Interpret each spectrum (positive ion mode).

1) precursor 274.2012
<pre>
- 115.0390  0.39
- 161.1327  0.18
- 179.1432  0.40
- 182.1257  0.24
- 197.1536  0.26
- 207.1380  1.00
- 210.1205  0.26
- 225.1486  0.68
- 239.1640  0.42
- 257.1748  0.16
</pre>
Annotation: Ion C14H28NO4+, likely [M+NH4]+ of C14H24O4; structure open. It comes off at 17.9 min.
Peak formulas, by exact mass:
- 257.1748 = C14H25O4+
- 239.1640 = C14H23O3+
- 225.1486 = C13H21O3+
- 207.1380 = C13H19O2+
- 197.1536 = C12H21O2+
- 179.1432 = C12H19O+
- 161.1327 = C12H17+
- 115.0390 = C5H7O3+

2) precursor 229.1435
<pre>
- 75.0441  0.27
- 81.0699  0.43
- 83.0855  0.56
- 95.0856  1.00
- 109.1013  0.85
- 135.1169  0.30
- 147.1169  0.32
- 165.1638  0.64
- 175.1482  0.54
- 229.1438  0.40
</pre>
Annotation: The ion is C12H21O4+. It comes off at 17.9 min.
Peak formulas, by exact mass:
- 229.1438 = precursor
- 147.1169 = C11H15+
- 135.1169 = C10H15+
- 109.1013 = C8H13+
- 95.0856 = C7H11+
- 83.0855 = C6H11+
- 81.0699 = C6H9+
- 75.0441 = C3H7O2+

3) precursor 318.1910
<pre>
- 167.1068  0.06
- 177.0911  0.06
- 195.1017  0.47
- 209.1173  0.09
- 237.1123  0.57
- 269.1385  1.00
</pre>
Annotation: Ion C15H28NO6+, likely [M+NH4]+ of C15H24O6; structure open. It comes off at 18.0 min.
Peak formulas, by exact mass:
- 269.1385 = C14H21O5+
- 237.1123 = C13H17O4+
- 209.1173 = C12H17O3+
- 167.1068 = C10H15O2+

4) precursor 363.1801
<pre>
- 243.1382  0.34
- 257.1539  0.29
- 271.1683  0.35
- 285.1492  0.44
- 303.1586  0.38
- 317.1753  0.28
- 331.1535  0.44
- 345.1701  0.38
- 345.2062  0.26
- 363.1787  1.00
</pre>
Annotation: Ion C20H27O6+, likely [M+H]+ of C20H26O6; structure open. It comes off at 18.0 min.
Peak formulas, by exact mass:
- 363.1787 = precursor
- 345.1701 = C20H25O5+
- 331.1535 = C19H23O5+
- 317.1753 = C19H25O4+
- 303.1586 = C18H23O4+
- 285.1492 = C18H21O3+
- 257.1539 = C17H21O2+
- 243.1382 = C16H19O2+
Possible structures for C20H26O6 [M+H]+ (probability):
- 0.07 C=CC1(C)CCC2C(C)(C)C3C=C(CC(=O)OC)C2(OC3=O)C1C(=O)O
- 0.07 gibberellin A34 methyl ester, C=C1CC23CC1CCC2C12CC(O)C(O)C(C)(C(=O)O1)C2C3C(=O)OC
- 0.07 COC(=O)C1C2C3(CCC(O)C2(C)C(=O)O3)C2CCC3(C)CC12CC3=O
- 0.79 something else

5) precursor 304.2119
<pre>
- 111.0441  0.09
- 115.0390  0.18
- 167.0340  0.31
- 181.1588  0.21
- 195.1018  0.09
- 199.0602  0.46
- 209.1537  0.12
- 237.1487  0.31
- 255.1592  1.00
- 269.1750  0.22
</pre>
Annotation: Ion C15H30NO5+, likely [M+NH4]+ of C15H26O5; structure open. It comes off at 18.0 min.
Peak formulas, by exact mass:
- 269.1750 = C15H25O4+
- 255.1592 = C14H23O4+
- 237.1487 = C14H21O3+
- 209.1537 = C13H21O2+
- 181.1588 = C12H21O+
- 115.0390 = C5H7O3+
- 111.0441 = C6H7O2+

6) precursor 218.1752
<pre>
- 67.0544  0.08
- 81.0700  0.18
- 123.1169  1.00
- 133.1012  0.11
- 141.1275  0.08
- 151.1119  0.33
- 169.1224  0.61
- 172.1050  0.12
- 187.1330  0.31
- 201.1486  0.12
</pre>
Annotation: Ion C11H24NO3+, likely [M+NH4]+ of C11H20O3; structure open. It comes off at 18.0 min.
Peak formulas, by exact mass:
- 201.1486 = C11H21O3+
- 187.1330 = C10H19O3+
- 169.1224 = C10H17O2+
- 151.1119 = C10H15O+
- 141.1275 = C9H17O+
- 133.1012 = C10H13+
- 123.1169 = C9H15+
- 81.0700 = C6H9+
- 67.0544 = C5H7+

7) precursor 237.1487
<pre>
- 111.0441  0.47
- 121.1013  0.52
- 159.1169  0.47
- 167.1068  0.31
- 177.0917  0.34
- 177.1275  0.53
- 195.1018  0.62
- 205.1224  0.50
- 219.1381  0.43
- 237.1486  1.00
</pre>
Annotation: The ion is C14H21O3+. It comes off at 18.0 min.
Peak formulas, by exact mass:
- 237.1486 = precursor
- 219.1381 = C14H19O2+
- 205.1224 = C13H17O2+
- 195.1018 = C11H15O3+
- 177.1275 = C12H17O+
- 177.0917 = C11H13O2+
- 167.1068 = C10H15O2+
- 159.1169 = C12H15+
- 121.1013 = C9H13+
- 111.0441 = C6H7O2+

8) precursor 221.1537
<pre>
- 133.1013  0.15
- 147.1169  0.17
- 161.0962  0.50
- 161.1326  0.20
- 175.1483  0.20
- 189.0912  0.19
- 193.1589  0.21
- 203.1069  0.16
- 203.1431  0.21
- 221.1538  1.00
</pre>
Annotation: The ion is C14H21O2+. It comes off at 18.0 min.
Peak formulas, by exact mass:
- 221.1538 = precursor
- 203.1431 = C14H19O+
- 193.1589 = C13H21O+
- 175.1483 = C13H19+
- 161.1326 = C12H17+
- 161.0962 = C11H13O+
- 147.1169 = C11H15+
- 133.1013 = C10H13+

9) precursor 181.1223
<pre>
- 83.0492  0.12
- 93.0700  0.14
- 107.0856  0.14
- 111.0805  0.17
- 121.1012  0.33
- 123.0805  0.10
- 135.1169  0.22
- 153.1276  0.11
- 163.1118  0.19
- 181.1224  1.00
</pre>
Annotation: The ion is C11H17O2+. Likely class: Benzofurans. It comes off at 18.0 min.
Peak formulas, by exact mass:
- 181.1224 = precursor
- 163.1118 = C11H15O+
- 153.1276 = C10H17O+
- 135.1169 = C10H15+
- 123.0805 = C8H11O+
- 121.1012 = C9H13+
- 111.0805 = C7H11O+
- 107.0856 = C8H11+
- 93.0700 = C7H9+
- 83.0492 = C5H7O+

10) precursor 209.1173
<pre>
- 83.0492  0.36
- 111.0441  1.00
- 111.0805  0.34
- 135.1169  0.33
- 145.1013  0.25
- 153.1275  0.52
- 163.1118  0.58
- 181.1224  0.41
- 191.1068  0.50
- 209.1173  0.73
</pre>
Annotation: The ion is C12H17O3+. It comes off at 18.1 min.
Peak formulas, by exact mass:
- 209.1173 = precursor
- 191.1068 = C12H15O2+
- 181.1224 = C11H17O2+
- 163.1118 = C11H15O+
- 153.1275 = C10H17O+
- 145.1013 = C11H13+
- 135.1169 = C10H15+
- 111.0805 = C7H11O+
- 111.0441 = C6H7O2+
- 83.0492 = C5H7O+

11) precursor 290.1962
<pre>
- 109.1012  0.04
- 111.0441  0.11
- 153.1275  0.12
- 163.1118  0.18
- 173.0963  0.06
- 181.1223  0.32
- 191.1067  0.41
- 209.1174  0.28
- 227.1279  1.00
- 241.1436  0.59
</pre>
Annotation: Ion C14H28NO5+, likely [M+NH4]+ of C14H24O5; structure open. It comes off at 18.1 min.
Peak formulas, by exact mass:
- 241.1436 = C13H21O4+
- 227.1279 = C12H19O4+
- 209.1174 = C12H17O3+
- 191.1067 = C12H15O2+
- 181.1223 = C11H17O2+
- 173.0963 = C12H13O+
- 163.1118 = C11H15O+
- 153.1275 = C10H17O+
- 111.0441 = C6H7O2+
- 109.1012 = C8H13+

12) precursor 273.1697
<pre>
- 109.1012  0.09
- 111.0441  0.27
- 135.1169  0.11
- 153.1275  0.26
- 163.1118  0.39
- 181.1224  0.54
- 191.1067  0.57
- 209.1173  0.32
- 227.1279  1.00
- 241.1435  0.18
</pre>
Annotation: Ion C14H25O5+, likely [M+H]+ of C14H24O5; structure open. It comes off at 18.1 min.
Peak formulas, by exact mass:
- 241.1435 = C13H21O4+
- 227.1279 = C12H19O4+
- 209.1173 = C12H17O3+
- 191.1067 = C12H15O2+
- 181.1224 = C11H17O2+
- 163.1118 = C11H15O+
- 153.1275 = C10H17O+
- 135.1169 = C10H15+
- 111.0441 = C6H7O2+
- 109.1012 = C8H13+

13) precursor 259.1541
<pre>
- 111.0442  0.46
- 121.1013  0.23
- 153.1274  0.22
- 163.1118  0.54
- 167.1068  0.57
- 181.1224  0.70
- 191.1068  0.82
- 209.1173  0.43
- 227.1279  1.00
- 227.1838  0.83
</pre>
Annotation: Ion C13H23O5+, likely [M+H]+ of C13H22O5; structure open. It comes off at 18.1 min.
Peak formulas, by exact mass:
- 227.1279 = C12H19O4+
- 209.1173 = C12H17O3+
- 191.1068 = C12H15O2+
- 181.1224 = C11H17O2+
- 167.1068 = C10H15O2+
- 163.1118 = C11H15O+
- 153.1274 = C10H17O+
- 121.1013 = C9H13+
- 111.0442 = C6H7O2+

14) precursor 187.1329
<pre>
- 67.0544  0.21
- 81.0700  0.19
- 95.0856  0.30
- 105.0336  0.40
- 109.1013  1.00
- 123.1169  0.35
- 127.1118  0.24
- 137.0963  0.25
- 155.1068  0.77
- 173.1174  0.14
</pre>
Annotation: Ion C10H19O3+, likely [M+H]+ of C10H18O3; structure open. It comes off at 18.1 min.
Peak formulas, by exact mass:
- 173.1174 = C9H17O3+
- 155.1068 = C9H15O2+
- 137.0963 = C9H13O+
- 127.1118 = C8H15O+
- 123.1169 = C9H15+
- 109.1013 = C8H13+
- 95.0856 = C7H11+
- 81.0700 = C6H9+
- 67.0544 = C5H7+

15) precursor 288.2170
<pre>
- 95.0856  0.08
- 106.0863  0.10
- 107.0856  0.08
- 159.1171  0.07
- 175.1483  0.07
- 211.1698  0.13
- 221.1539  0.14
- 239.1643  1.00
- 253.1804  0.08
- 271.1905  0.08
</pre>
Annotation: The ion is C15H30NO4+. It comes off at 18.1 min.
Peak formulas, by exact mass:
- 271.1905 = C15H27O4+
- 253.1804 = C15H25O3+
- 239.1643 = C14H23O3+
- 221.1539 = C14H21O2+
- 211.1698 = C13H23O2+
- 175.1483 = C13H19+
- 159.1171 = C12H15+
- 107.0856 = C8H11+
- 95.0856 = C7H11+

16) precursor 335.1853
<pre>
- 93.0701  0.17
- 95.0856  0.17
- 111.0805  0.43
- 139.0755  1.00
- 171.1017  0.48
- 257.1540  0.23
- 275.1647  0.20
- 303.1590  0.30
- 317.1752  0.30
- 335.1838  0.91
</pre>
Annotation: The ion is C19H27O5+. It comes off at 18.1 min.
Peak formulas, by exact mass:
- 335.1838 = precursor
- 317.1752 = C19H25O4+
- 303.1590 = C18H23O4+
- 275.1647 = C17H23O3+
- 257.1540 = C17H21O2+
- 171.1017 = C9H15O3+
- 139.0755 = C8H11O2+
- 111.0805 = C7H11O+
- 95.0856 = C7H11+
- 93.0701 = C7H9+

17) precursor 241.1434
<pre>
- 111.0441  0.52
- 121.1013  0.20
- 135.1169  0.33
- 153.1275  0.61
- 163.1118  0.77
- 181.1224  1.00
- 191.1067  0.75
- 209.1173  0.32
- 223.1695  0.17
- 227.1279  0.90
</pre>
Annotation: The ion is C13H21O4+. It comes off at 18.1 min.
Peak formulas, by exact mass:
- 227.1279 = C12H19O4+
- 209.1173 = C12H17O3+
- 191.1067 = C12H15O2+
- 181.1224 = C11H17O2+
- 163.1118 = C11H15O+
- 153.1275 = C10H17O+
- 135.1169 = C10H15+
- 121.1013 = C9H13+
- 111.0441 = C6H7O2+

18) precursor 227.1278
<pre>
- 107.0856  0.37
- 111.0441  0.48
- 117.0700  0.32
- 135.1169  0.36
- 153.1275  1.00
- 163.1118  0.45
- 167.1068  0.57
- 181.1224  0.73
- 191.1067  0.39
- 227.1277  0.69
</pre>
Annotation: The ion is C12H19O4+. It comes off at 18.1 min.
Peak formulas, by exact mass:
- 227.1277 = precursor
- 191.1067 = C12H15O2+
- 181.1224 = C11H17O2+
- 167.1068 = C10H15O2+
- 163.1118 = C11H15O+
- 153.1275 = C10H17O+
- 135.1169 = C10H15+
- 117.0700 = C9H9+
- 111.0441 = C6H7O2+
- 107.0856 = C8H11+

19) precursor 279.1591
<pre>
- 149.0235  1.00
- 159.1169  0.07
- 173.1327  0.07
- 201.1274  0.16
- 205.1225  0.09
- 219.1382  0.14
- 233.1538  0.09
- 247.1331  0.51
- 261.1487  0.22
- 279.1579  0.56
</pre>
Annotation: The ion is C16H23O4+. It comes off at 18.1 min.
Peak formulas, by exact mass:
- 279.1579 = precursor
- 261.1487 = C16H21O3+
- 247.1331 = C15H19O3+
- 233.1538 = C15H21O2+
- 219.1382 = C14H19O2+
- 205.1225 = C13H17O2+
- 201.1274 = C14H17O+
- 173.1327 = C13H17+
- 159.1169 = C12H15+
- 149.0235 = C8H5O3+

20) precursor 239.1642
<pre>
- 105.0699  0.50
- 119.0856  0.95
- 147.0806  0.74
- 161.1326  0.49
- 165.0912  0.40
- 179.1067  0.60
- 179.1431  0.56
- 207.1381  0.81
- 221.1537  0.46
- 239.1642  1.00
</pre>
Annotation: The ion is C14H23O3+. It comes off at 18.1 min.
Peak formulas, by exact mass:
- 239.1642 = precursor
- 221.1537 = C14H21O2+
- 207.1381 = C13H19O2+
- 179.1431 = C12H19O+
- 179.1067 = C11H15O2+
- 165.0912 = C10H13O2+
- 161.1326 = C12H17+
- 119.0856 = C9H11+
- 105.0699 = C8H9+

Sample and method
Listed for the study as a whole: Synechococcus, environmental samples
Mass spectrometer: Q Exactive HF
Preparation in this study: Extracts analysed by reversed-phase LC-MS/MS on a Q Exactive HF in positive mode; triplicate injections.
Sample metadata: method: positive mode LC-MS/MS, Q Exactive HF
Study: DOM Interlab-LCMS 2021 - Lab24
